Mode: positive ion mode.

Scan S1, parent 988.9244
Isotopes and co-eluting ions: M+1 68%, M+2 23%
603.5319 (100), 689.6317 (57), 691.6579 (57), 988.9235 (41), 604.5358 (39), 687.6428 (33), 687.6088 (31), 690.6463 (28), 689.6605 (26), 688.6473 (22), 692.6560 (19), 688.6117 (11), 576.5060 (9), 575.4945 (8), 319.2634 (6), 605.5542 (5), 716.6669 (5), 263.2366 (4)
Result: The ion is C63H122NO6+. Likely class: Glycerolipids. tR 11.3 min. CE 20.
Peak formulas, by exact mass: 988.9235: C63H122NO6+ (precursor); 692.6560: C44H86NO4+; 691.6579: C45H87O4+; 689.6317: C44H83NO4+•; 688.6473: C41H86NO6+; 603.5319: C39H71O4+; 319.2634: C21H35O2+

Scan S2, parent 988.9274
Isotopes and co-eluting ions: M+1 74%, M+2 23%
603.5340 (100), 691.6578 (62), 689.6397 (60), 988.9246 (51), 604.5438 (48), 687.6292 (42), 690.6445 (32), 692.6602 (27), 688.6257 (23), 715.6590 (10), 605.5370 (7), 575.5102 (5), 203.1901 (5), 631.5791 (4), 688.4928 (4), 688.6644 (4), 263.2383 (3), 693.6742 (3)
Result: The ion is C63H122NO6+. Likely class: Glycerolipids. tR 11.3 min. CE 20.
Peak formulas, by exact mass: 988.9246: C63H122NO6+ (precursor); 715.6590: C47H87O4+; 691.6578: C45H87O4+; 688.6257: C44H82NO4+; 687.6292: C45H83O4+; 604.5438: C39H72O4+•; 603.5340: C39H71O4+

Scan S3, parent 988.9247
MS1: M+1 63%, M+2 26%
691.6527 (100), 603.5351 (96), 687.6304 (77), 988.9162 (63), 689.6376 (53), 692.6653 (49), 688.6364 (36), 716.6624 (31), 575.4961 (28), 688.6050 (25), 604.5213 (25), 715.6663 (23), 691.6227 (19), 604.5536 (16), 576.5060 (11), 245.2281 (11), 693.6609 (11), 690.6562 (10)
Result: Formula only (level 4): ion C63H122NO6+; adduct uncertain. tR 11.4 min. CE 20.
Peak formulas, by exact mass: 988.9162: C63H122NO6+ (precursor); 691.6227: C44H83O5+; 687.6304: C45H83O4+; 604.5536: C35H74NO6+; 603.5351: C39H71O4+

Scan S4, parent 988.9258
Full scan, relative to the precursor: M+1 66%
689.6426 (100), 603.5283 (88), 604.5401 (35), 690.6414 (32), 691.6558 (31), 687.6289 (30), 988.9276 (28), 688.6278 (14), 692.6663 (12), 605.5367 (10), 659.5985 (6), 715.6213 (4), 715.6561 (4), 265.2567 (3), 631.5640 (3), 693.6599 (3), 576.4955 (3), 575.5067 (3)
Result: The ion is C63H122NO6+. Likely class: Glycerolipids. tR 11.3 min. CE 20.
Peak formulas, by exact mass: 988.9276: C63H122NO6+ (precursor); 715.6561: C47H87O4+; 691.6558: C45H87O4+; 690.6414: C44H84NO4+; 689.6426: C45H85O4+; 688.6278: C44H82NO4+; 687.6289: C45H83O4+; 659.5985: C43H79O4+; 605.5367: C38H71NO4+•; 604.5401: C39H72O4+•

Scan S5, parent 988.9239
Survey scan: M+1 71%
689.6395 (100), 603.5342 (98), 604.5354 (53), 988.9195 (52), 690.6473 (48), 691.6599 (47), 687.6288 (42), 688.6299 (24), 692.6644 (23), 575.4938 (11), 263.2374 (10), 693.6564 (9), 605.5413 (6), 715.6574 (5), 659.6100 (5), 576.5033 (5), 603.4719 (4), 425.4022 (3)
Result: Lipid: TG 60:2 (C63H118O6, [M+NH4]+). tR 11.3 min. CE 20.
Peak formulas, by exact mass: 988.9195: C63H122NO6+ (precursor); 715.6574: C47H87O4+; 691.6599: C45H87O4+; 687.6288: C45H83O4+; 603.5342: C39H71O4+; 575.4938: C36H65NO4+•; 263.2374: C18H31O+

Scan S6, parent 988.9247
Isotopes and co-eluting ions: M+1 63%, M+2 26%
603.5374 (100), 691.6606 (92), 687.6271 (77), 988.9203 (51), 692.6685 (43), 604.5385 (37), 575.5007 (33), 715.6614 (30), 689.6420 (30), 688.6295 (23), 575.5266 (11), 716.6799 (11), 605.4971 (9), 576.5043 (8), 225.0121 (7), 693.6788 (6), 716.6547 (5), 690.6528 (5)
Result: Level 3: TG 60:2 | C63H118O6 | [M+NH4]+. tR 11.4 min. CE 20.
Peak formulas, by exact mass: 988.9203: C63H122NO6+ (precursor); 716.6799: C43H90NO6+; 716.6547: C46H86NO4+; 715.6614: C47H87O4+; 693.6788: C45H89O4+; 691.6606: C45H87O4+; 689.6420: C45H85O4+; 687.6271: C45H83O4+; 603.5374: C39H71O4+; 575.5266: C34H71O6+; 575.5007: C37H67O4+

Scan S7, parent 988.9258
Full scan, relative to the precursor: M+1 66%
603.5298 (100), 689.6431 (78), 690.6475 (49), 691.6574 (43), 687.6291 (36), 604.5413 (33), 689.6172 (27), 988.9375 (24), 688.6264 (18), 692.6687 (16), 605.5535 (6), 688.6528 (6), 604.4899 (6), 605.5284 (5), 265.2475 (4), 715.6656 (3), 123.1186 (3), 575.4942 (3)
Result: Lipid: TG 60:2 (C63H118O6, [M+NH4]+). tR 11.3 min. CE 20.
Peak formulas, by exact mass: 988.9375: C63H122NO6+ (precursor); 691.6574: C45H87O4+; 689.6431: C45H85O4+; 688.6264: C44H82NO4+; 687.6291: C45H83O4+; 605.5535: C39H73O4+; 604.5413: C39H72O4+•

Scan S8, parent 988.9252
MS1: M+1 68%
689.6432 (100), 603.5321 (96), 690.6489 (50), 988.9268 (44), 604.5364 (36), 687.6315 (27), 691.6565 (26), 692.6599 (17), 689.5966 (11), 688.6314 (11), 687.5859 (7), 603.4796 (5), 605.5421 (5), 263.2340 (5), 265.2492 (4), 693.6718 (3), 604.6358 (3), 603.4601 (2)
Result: Level 3: TG 60:2 | C63H118O6 | [M+NH4]+. Only the total of carbons and double bonds is known. tR 11.3 min. CE 20.
Peak formulas, by exact mass: 988.9268: C63H122NO6+ (precursor); 691.6565: C45H87O4+; 689.6432: C45H85O4+; 689.5966: C43H79NO5+•; 687.6315: C45H83O4+; 603.5321: C39H71O4+

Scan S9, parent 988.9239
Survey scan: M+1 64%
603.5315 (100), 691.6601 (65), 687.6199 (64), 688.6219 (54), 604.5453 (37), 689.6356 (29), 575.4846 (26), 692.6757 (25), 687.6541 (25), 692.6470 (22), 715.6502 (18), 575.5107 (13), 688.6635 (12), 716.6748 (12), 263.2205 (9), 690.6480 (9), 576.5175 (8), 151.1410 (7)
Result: The ion is C63H122NO6+. Likely class: Glycerolipids. tR 11.4 min. CE 20.
Peak formulas, by exact mass: 716.6748: C43H90NO6+; 715.6502: C46H85NO4+•; 691.6601: C45H87O4+; 689.6356: C44H83NO4+•; 688.6635: C45H86NO3+; 688.6219: C44H82NO4+; 687.6541: C45H85NO3+•; 687.6199: C44H81NO4+•; 604.5453: C39H72O4+•; 603.5315: C39H71O4+; 576.5175: C33H70NO6+; 263.2205: C14H31O4+

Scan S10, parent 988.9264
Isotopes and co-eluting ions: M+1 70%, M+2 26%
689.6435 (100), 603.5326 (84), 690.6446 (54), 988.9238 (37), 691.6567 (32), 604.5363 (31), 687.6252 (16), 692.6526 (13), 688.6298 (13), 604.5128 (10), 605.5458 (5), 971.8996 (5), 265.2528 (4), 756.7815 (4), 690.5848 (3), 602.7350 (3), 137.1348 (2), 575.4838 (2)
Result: triacylglycerol; TG 60:2; C63H118O6; [M+NH4]+. tR 11.3 min. CE 20.
Peak formulas, by exact mass: 988.9238: C63H122NO6+ (precursor); 971.8996: C63H119O6+; 692.6526: C44H86NO4+; 691.6567: C45H87O4+; 689.6435: C45H85O4+; 687.6252: C45H83O4+; 603.5326: C39H71O4+; 265.2528: C18H33O+

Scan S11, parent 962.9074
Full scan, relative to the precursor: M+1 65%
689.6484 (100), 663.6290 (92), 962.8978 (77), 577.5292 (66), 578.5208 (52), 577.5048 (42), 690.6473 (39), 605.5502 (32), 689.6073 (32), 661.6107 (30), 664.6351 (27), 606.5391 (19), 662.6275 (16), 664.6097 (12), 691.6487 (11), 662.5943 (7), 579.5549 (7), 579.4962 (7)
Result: The ion is best explained as C61H120NO6+. tR 11.3 min. CE 20.
Peak formulas, by exact mass: 689.6484: C45H85O4+; 663.6290: C43H83O4+; 661.6107: C43H81O4+; 605.5502: C39H73O4+; 579.4962: C36H67O5+; 577.5048: C36H67NO4+•

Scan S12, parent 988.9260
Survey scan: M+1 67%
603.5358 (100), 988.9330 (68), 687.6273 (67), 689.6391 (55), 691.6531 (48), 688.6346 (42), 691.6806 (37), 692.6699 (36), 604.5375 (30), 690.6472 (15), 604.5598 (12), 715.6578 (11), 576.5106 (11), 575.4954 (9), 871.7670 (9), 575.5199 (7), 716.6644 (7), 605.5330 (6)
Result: The ion is C63H122NO6+. Likely class: Glycerolipids. tR 11.3 min. CE 20.
Peak formulas, by exact mass: 988.9330: C63H122NO6+ (precursor); 715.6578: C47H87O4+; 688.6346: C45H84O4+•; 687.6273: C45H83O4+; 603.5358: C39H71O4+; 576.5106: C37H68O4+•

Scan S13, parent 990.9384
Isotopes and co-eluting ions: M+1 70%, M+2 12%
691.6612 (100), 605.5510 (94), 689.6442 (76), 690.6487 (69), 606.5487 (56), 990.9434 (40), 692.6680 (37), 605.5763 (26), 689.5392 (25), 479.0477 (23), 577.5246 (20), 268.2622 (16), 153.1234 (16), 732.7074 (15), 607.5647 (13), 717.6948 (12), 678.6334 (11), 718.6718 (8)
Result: The ion is C63H124NO6+. Likely class: Glycerolipids. tR 11.8 min. CE 20.
Peak formulas, by exact mass: 990.9434: C63H124NO6+ (precursor); 718.6718: C46H88NO4+; 691.6612: C45H87O4+; 689.6442: C45H85O4+; 607.5647: C39H75O4+; 606.5487: C38H72NO4+; 605.5510: C39H73O4+; 268.2622: C17H34NO+

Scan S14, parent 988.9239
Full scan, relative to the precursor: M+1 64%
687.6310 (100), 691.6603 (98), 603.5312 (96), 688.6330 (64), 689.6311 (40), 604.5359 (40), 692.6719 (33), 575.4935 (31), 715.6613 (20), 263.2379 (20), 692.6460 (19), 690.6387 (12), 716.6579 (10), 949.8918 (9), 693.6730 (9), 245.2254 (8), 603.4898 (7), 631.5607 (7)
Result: The ion is C63H122NO6+. Likely class: Glycerolipids. tR 11.4 min. CE 20.
Peak formulas, by exact mass: 716.6579: C46H86NO4+; 715.6613: C47H87O4+; 691.6603: C45H87O4+; 689.6311: C44H83NO4+•; 688.6330: C45H84O4+•; 687.6310: C45H83O4+; 603.5312: C39H71O4+; 575.4935: C36H65NO4+•; 263.2379: C18H31O+; 245.2254: C18H29+

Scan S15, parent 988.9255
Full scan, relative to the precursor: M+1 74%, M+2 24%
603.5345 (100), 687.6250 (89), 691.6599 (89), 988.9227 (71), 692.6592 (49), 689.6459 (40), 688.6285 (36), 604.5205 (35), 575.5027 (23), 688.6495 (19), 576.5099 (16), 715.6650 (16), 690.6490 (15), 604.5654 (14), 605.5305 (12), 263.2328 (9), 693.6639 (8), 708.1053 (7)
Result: The ion is C63H122NO6+. Likely class: Glycerolipids. tR 11.4 min. CE 20.
Peak formulas, by exact mass: 988.9227: C63H122NO6+ (precursor); 692.6592: C44H86NO4+; 691.6599: C45H87O4+; 689.6459: C45H85O4+; 687.6250: C45H83O4+; 604.5654: C39H74NO3+; 603.5345: C39H71O4+; 576.5099: C37H68O4+•; 575.5027: C37H67O4+

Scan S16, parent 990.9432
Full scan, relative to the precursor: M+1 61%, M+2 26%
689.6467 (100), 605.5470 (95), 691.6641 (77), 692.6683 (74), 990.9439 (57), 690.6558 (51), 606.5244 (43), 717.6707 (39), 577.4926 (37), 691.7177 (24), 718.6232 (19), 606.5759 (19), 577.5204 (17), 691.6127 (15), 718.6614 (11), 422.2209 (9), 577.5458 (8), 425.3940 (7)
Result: The ion is C63H124NO6+. Likely class: Glycerolipids. tR 11.8 min. CE 20.
Peak formulas, by exact mass: 990.9439: C63H124NO6+ (precursor); 691.6641: C45H87O4+; 691.6127: C43H81NO5+•; 689.6467: C45H85O4+; 606.5244: C38H70O5+•; 605.5470: C39H73O4+; 577.5204: C37H69O4+

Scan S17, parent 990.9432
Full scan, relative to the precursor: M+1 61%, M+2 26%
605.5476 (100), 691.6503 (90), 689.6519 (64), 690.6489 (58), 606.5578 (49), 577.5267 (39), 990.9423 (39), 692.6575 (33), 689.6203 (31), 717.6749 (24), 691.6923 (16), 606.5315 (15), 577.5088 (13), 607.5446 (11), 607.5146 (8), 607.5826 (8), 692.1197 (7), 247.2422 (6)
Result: The ion is C63H124NO6+. Likely class: Glycerolipids. tR 11.8 min. CE 20.
Peak formulas, by exact mass: 990.9423: C63H124NO6+ (precursor); 717.6749: C47H89O4+; 692.6575: C44H86NO4+; 691.6923: C46H91O3+; 605.5476: C39H73O4+; 577.5088: C36H67NO4+•; 247.2422: C18H31+

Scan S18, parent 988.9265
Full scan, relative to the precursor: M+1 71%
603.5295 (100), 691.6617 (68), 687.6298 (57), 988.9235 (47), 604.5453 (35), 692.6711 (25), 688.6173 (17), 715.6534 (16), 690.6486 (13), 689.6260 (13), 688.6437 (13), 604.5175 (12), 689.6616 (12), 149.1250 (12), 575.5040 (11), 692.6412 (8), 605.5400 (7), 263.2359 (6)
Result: Lipid: TG 60:2 (C63H118O6, [M+NH4]+). tR 11.4 min. CE 20.
Peak formulas, by exact mass: 988.9235: C63H122NO6+ (precursor); 691.6617: C45H87O4+; 688.6437: C41H86NO6+; 687.6298: C45H83O4+; 604.5453: C39H72O4+•; 575.5040: C37H67O4+; 263.2359: C18H31O+

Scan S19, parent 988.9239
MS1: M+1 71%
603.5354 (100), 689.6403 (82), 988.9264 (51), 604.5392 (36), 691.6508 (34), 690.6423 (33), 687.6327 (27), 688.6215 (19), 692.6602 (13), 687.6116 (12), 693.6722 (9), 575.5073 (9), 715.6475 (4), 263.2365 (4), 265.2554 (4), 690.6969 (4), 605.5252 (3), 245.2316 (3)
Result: The ion is C63H122NO6+. Likely class: Glycerolipids. tR 11.3 min. CE 20.
Peak formulas, by exact mass: 988.9264: C63H122NO6+ (precursor); 693.6722: C45H89O4+; 689.6403: C45H85O4+; 688.6215: C44H82NO4+; 687.6327: C45H83O4+; 603.5354: C39H71O4+

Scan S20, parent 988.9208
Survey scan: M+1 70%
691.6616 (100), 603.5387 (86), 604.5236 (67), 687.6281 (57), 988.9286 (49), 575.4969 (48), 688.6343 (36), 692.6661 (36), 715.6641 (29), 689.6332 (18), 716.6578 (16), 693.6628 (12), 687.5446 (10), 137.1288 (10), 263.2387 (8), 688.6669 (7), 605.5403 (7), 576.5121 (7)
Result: Level 3: TG 60:2 | C63H118O6 | [M+NH4]+. Sum composition; the individual chains are not resolved. tR 11.4 min. CE 20.
Peak formulas, by exact mass: 988.9286: C63H122NO6+ (precursor); 716.6578: C46H86NO4+; 715.6641: C47H87O4+; 691.6616: C45H87O4+; 688.6343: C45H84O4+•; 687.6281: C45H83O4+

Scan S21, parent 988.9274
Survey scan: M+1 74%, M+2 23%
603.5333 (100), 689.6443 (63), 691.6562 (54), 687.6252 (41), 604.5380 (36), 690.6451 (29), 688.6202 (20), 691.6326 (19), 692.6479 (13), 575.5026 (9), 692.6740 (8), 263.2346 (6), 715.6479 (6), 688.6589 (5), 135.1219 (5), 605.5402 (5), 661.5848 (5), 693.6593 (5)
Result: The ion is C63H122NO6+. Likely class: Glycerolipids. tR 11.3 min. CE 20.
Peak formulas, by exact mass: 691.6562: C45H87O4+; 689.6443: C45H85O4+; 688.6589: C45H86NO3+; 688.6202: C44H82NO4+; 687.6252: C45H83O4+; 603.5333: C39H71O4+; 575.5026: C37H67O4+

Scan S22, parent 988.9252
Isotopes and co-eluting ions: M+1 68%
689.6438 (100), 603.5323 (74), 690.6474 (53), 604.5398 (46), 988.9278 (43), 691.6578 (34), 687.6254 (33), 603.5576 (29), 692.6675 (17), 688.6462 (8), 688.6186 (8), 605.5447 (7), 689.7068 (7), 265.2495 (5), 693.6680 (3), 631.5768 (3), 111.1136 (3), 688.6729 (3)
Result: Lipid: TG 60:2 (C63H118O6, [M+NH4]+). tR 11.3 min. CE 20.
Peak formulas, by exact mass: 988.9278: C63H122NO6+ (precursor); 691.6578: C45H87O4+; 689.6438: C45H85O4+; 688.6462: C41H86NO6+; 687.6254: C45H83O4+; 604.5398: C39H72O4+•; 603.5576: C36H75O6+; 603.5323: C39H71O4+

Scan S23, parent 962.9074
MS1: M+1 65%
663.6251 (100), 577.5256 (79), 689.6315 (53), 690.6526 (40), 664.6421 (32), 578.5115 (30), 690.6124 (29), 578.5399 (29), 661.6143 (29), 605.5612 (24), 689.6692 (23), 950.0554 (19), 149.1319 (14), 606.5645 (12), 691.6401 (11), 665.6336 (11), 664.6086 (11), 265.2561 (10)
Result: The ion is C61H120NO6+. Likely class: Glycerolipids. tR 11.3 min. CE 20.
Peak formulas, by exact mass: 690.6124: C44H82O5+•; 689.6315: C44H83NO4+•; 663.6251: C43H83O4+; 661.6143: C43H81O4+; 578.5115: C36H68NO4+; 149.1319: C11H17+

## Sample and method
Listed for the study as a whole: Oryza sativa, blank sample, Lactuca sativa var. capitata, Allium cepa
Instrument: Waters Xevo G2 Q-Tof
Sample: bio material: MAFF:JP27603; cultivar: Masshokutou; organism: Glycine max
Data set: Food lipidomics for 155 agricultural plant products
